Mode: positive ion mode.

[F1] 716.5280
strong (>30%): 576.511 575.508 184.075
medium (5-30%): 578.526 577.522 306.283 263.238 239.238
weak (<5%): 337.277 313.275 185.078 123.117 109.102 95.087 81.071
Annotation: Main product ions: 577.522 C37H69O4+, 575.508 C37H67O4+. Composition C39H75NO8P+; not identified further. Likely class: Glycerophospholipids. (p = 1.00). Retention time: 559 s.

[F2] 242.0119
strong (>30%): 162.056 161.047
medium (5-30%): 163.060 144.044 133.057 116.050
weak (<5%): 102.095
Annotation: Assigned ions: 162.056 C9H8NO2+, 144.044 C9H6NO+, 116.050 C8H6N+. C9H8NO5S+; most likely C9H7NO5S as [M+H]+. No structure assigned. (p = 0.98). Retention time: 108 s.
Possible structures for C9H7NO5S [M+H]+ (probability): 0.24 (2-oxo-1H-quinolin-8-yl) hydrogen sulfate, O=c1ccc2cccc(OS(=O)(=O)O)c2[nH]1; 0.10 (8-hydroxyquinolin-5-yl) hydrogen sulfate, O=S(=O)(O)Oc1ccc(O)c2ncccc12; 0.03 2,8-Quinolinediol 2-sulfate, O=S(=O)(O)Oc1ccc2cccc(O)c2n1; 0.63 other

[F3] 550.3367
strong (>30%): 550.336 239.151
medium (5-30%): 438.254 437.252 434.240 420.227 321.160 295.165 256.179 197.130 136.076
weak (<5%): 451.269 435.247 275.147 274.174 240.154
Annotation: Peaks explained: 451.269 C21H35N6O5+, 437.252 C20H33N6O5+, 434.240 C21H32N5O5+, 321.160 C15H21N4O4+, 197.130 C10H17N2O2+, 136.076 C8H10NO+. C26H44N7O6+; most likely C26H43N7O6 as [M+H]+. No structure assigned. (p = 0.96). Retention time: 191 s.
Possible structures for C26H43N7O6 [M+H]+ (probability): 0.25 CC(C)CC(NC(=O)C(Cc1ccc(O)cc1)NC(=O)C(CCCN=C(N)N)NC(=O)C(N)C(C)C)C(=O)O; 0.09 CCC(C)C(NC(=O)C(Cc1ccc(O)cc1)NC(=O)C(CCCNC(=N)N)NC(=O)C(N)C(C)C)C(=O)O (in silico); 0.66 other

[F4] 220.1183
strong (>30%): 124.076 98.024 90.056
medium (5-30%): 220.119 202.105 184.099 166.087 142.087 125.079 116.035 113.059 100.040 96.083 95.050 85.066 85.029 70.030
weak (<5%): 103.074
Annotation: Fragment formulas: 184.099 C9H14NO3+, 142.087 C7H12NO2+, 124.076 C7H10NO+, 98.024 C4H4NO2+, 95.050 C6H7O+, 90.056 C3H8NO2+. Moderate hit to pantothenic acid, CC(C)(CO)C(O)C(=O)NCCC(=O)O; C9H17NO5 as [M+H]+. The formula is firmer than the structure. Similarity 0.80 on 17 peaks. Retention time: 31 s.

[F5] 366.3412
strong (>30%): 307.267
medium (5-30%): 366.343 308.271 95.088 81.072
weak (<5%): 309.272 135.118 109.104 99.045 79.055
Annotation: C23H44NO2+; most likely C23H44NO2 as [M]+. No structure assigned. (p = 0.90). Retention time: 445 s.

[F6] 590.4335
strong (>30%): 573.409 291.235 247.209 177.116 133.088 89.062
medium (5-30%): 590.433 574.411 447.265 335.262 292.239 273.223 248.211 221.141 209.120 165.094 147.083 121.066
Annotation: Fragments: 447.265 C22H39O9+, 291.235 C19H31O2+, 273.223 C19H29O+, 247.209 C17H27O+, 121.066 C8H9O+. Composition C31H60NO9+; not identified further. Likely class: Benzene and substituted derivatives. (p = 1.00). Retention time: 457 s.

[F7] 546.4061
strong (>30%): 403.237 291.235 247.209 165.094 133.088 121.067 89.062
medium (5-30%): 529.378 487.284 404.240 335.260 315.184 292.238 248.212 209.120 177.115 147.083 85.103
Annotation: Assigned ions: 291.235 C19H31O2+, 247.209 C17H27O+, 121.067 C8H9O+. Composition C29H56NO8+; not identified further. (p = 1.00). Retention time: 460 s.

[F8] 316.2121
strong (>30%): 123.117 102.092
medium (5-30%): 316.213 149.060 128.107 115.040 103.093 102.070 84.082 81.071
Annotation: Peaks explained: 128.107 C7H14NO+, 123.117 C9H15+, 115.040 C5H7O3+, 102.092 C5H12NO+. C16H30NO5+; most likely C16H29NO5 as [M+H]+. No structure assigned. Likely class: Fatty Acyls. (p = 0.90). Retention time: 155 s.
Possible structures for C16H29NO5 [M+H]+ (probability): 0.11 COC(=O)CCC(=O)OCCN1C(C)(C)CC(O)CC1(C)C; 0.03 CC1(C)CC(OC(=O)CCCC(=O)O)CC(C)(C)N1CCO (in silico); 0.03 COC(=O)CCC(=O)OC1CC(C)(C)N(CCO)C(C)(C)C1 (in silico); 0.83 other

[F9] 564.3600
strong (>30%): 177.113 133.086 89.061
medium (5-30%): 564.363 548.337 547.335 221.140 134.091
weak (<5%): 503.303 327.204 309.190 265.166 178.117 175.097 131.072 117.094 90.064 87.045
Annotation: Peaks explained: 177.113 C8H17O4+, 133.086 C6H13O3+, 89.061 C4H9O2+. Putatively dodecaethylene glycol (C24H50O13, [M+NH4]+): OCCOCCOCCOCCOCCOCCOCCOCCOCCOCCOCCOCCO. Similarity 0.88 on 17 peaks. Retention time: 229 s.

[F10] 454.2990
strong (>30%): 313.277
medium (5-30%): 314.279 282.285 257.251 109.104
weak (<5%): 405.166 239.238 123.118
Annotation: Assigned ions: 313.277 C19H37O3+, 257.251 C16H33O2+. Composition C21H45NO7P+; not identified further. (p = 1.00). Retention time: 412 s.

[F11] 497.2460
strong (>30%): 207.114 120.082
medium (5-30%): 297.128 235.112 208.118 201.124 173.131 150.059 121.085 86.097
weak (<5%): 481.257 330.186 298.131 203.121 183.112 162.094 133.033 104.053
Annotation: Main product ions: 297.128 C14H21N2O3S+, 207.114 C11H15N2O2+, 173.131 C8H17N2O2+, 150.059 C5H12NO2S+, 120.082 C8H10N+, 86.097 C5H12N+. C23H37N4O6S+; most likely C23H36N4O6S as [M+H]+. No structure assigned. (p = 1.00). Retention time: 246 s.
Possible structures for C23H36N4O6S [M+H]+ (probability): 0.17 CSCCC(NC(=O)C(Cc1ccccc1)NC(=O)C(CO)NC(=O)C(N)CC(C)C)C(=O)O (in silico); 0.06 CCC(C)C(N)C(=O)NC(CO)C(=O)NC(Cc1ccccc1)C(=O)NC(CCSC)C(=O)O (in silico); 0.77 other

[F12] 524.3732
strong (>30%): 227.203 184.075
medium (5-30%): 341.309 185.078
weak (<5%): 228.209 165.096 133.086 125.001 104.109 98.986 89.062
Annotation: Fragments: 341.309 C21H41O3+, 227.203 C14H27O2+. Composition C26H55NO7P+; not identified further. (p = 1.00). Retention time: 451 s.

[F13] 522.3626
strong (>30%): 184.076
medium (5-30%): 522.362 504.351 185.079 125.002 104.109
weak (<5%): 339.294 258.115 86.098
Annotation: Peaks explained: 504.351 C26H51NO6P+, 125.002 C2H6O4P+. Composition C26H53NO7P+; not identified further. Likely class: Glycerophospholipids. (p = 1.00). Retention time: 431 s.

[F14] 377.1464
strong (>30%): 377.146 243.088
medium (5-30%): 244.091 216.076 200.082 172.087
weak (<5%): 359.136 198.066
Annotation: Main product ions: 200.082 C11H10N3O+, 172.087 C10H10N3+. C17H20N4O6, seen as [M+H]+. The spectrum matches Riboflavin, Cc1cc2nc3c(=O)[nH]c(=O)nc-3n(CC(O)C(O)C(O)CO)c2cc1C (MSI level 2). Regioisomers cannot be ruled out by MS2. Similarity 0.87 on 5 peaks. Retention time: 195 s.

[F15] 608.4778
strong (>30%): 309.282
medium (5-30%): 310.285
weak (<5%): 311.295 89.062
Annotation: C32H66NO9+; most likely C32H62O9 as [M+NH4]+. No structure assigned. (p = 0.96). Retention time: 543 s.
Possible structures for C32H62O9 [M+NH4]+ (probability): 0.16 CCCCCCCCC=CCCCCCCCC(=O)OCCOCCOCCOCCOCCOCCOCCO (in silico); 0.84 other

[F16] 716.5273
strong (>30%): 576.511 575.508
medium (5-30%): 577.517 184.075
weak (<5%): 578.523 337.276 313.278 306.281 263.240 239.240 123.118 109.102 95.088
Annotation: Assigned ions: 575.508 C37H67O4+, 184.075 C5H15NO4P+. Composition C39H75NO8P+; not identified further. (p = 1.00). Retention time: 562 s.

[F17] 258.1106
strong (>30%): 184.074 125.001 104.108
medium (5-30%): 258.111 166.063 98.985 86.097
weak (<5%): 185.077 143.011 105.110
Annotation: Peaks explained: 184.074 C5H15NO4P+, 125.001 C2H6O4P+, 104.108 C5H14NO+. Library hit: Glycero-3-phosphocholine; C8H20NO6P; [M+H]+; C[N+](C)(C)CCOP(=O)([O-])OCC(O)CO. A positional isomer or stereoisomer could give the same spectrum. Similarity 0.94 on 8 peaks. Retention time: 18 s.

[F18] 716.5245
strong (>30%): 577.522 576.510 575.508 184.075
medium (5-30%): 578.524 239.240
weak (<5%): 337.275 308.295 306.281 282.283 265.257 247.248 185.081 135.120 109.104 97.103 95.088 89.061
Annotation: Peaks explained: 577.522 C37H69O4+, 575.508 C37H67O4+, 337.275 C21H37O3+, 306.281 C20H36NO+, 239.240 C16H31O+. Composition C39H75NO8P+; not identified further. Likely class: Glycerophospholipids. (p = 1.00). Retention time: 557 s.

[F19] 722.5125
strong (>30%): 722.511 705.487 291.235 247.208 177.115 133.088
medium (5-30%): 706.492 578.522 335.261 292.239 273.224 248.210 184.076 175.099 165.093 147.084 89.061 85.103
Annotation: Fragment formulas: 705.487 C37H69O12+, 291.235 C19H31O2+, 247.208 C17H27O+, 133.088 C6H13O3+. Composition C37H72NO12+; not identified further. (p = 0.97). Retention time: 455 s.

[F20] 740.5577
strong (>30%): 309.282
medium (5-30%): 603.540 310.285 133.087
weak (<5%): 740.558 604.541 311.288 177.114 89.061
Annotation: Assigned ions: 309.282 C20H37O2+, 133.087 C6H13O3+. C38H78NO12+; most likely C38H74O12 as [M+NH4]+. No structure assigned. Likely class: Fatty Acyls. (p = 0.97). Retention time: 538 s.
Possible structures for C38H74O12 [M+NH4]+ (probability): 0.22 CCCCCCCCC=CCCCCCCCC(=O)OCCOCCOCCOCCOCCOCCOCCOCCOCCOCCO (in silico); 0.78 other

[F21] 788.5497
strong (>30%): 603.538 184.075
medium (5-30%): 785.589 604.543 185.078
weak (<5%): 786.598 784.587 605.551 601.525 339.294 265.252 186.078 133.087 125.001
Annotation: PS 36:2, C42H78NO10P, [M+H]+; phosphatidylserine by its class-specific fragments. Retention time: 582 s.

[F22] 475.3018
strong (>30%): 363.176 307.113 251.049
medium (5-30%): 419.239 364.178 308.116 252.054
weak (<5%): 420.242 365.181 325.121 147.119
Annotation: Peaks explained: 419.239 C24H36O4P+, 363.176 C20H28O4P+, 307.113 C16H20O4P+. C28H44O4P+; most likely C28H43O4P as [M+H]+. No structure assigned. (p = 0.90). Retention time: 497 s.
Possible structures for C28H43O4P [M+H]+ (probability): 0.30 bis(2,4-ditert-butylphenyl) hydrogen phosphate, CC(C)(C)c1ccc(OP(=O)(O)Oc2ccc(C(C)(C)C)cc2C(C)(C)C)c(C(C)(C)C)c1; 0.07 bis(2,6-ditert-butylphenyl) hydrogen phosphate, CC(C)(C)c1cccc(C(C)(C)C)c1OP(=O)(O)Oc1c(C(C)(C)C)cccc1C(C)(C)C; 0.04 CC(C)(C)CC(C)(C)c1ccc(OP(=O)(O)Oc2ccc(C(C)(C)CC(C)(C)C)cc2)cc1; 0.03 bis(3,5-ditert-butylphenyl) hydrogen phosphate, CC(C)(C)c1cc(OP(=O)(O)Oc2cc(C(C)(C)C)cc(C(C)(C)C)c2)cc(C(C)(C)C)c1; 0.56 other

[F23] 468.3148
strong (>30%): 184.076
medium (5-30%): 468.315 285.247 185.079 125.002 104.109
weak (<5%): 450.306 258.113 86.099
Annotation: Fragment formulas: 184.076 C12H10NO+, 125.002 C2H6O4P+. Composition C22H47NO7P+; not identified further. (p = 0.91). Retention time: 384 s.

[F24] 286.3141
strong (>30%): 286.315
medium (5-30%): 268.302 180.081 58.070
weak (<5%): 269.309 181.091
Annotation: Composition C18H40NO+; not identified further. (p = 0.99). Retention time: 450 s.

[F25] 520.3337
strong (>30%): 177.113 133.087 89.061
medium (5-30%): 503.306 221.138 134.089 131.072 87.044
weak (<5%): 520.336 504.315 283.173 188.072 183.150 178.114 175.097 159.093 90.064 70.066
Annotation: Losses: H3N (ammonia) to 503.306. Level 3: C22H46O12 | [M+NH4]+ | undecaethylene glycol or isomer | OCCOCCOCCOCCOCCOCCOCCOCCOCCOCCOCCO. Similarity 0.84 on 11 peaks. Retention time: 224 s.

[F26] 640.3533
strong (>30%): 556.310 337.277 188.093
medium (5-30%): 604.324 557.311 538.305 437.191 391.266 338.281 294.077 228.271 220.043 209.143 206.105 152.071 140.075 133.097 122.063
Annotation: Main product ions: 337.277 C21H37O3+, 206.105 C8H16NO5+, 188.093 C8H14NO4+. C29H55NO12P+; most likely C29H54NO12P as [M+H]+. No structure assigned. Likely class: Glycerophospholipids. (p = 0.94). Retention time: 400 s.
Possible structures for C29H54NO12P [M+H]+ (probability): 0.44 CCCCCC=CCC=CCCCCCCCC(=O)OCC(O)COP(=O)(O)OCCNCC1(O)OCC(O)C(O)C1O; 0.27 CCCCCC=CCC=CCCCCCCCC(=O)OC(CO)COP(=O)(O)OCCNCC1(O)OCC(O)C(O)C1O; 0.06 Hexosyl LPE 18:2, CCCCCC=CCC=CCCCCCCCC(=O)OC(CO)COP(=O)(O)OCCNC1OC(CO)C(O)C(O)C1O; 0.23 other

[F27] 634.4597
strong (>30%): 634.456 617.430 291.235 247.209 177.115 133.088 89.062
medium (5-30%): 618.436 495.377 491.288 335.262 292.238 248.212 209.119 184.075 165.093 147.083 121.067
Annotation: Peaks explained: 617.430 C33H61O10+, 291.235 C19H31O2+, 133.088 C6H13O3+. Composition C33H64NO10+; not identified further. Likely class: Phenol ethers. (p = 1.00). Retention time: 455 s.

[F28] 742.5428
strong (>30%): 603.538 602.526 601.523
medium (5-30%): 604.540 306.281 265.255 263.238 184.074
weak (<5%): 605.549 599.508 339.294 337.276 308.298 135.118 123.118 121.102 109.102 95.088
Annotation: Peaks explained: 603.538 C39H71O4+, 601.523 C39H69O4+, 306.281 C20H36NO+, 265.255 C18H33O+, 263.238 C18H31O+, 184.074 C5H15NO4P+. Composition C41H77NO8P+; not identified further. Likely class: Glycerophospholipids. (p = 0.99). Retention time: 572 s.

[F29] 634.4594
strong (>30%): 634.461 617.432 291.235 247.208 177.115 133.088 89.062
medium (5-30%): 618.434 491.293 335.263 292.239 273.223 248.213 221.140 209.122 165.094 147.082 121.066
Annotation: Fragments: 617.432 C33H61O10+, 291.235 C19H31O2+, 247.208 C17H27O+, 147.082 C10H11O+, 133.088 C6H13O3+, 121.066 C8H9O+. Composition C33H64NO10+; not identified further. (p = 1.00). Retention time: 457 s.

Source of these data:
Source given for the study: food metagenome
Acquired on: maXis
Study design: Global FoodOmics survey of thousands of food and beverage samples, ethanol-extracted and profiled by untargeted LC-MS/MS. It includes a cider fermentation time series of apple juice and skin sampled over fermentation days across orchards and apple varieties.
Sample metadata: extract: ethanol-water; method: C18 reverse phase, positive ESI, maXis Impact HD; material: food
Data set: GFOP - Food - Plate1-26;28
Repository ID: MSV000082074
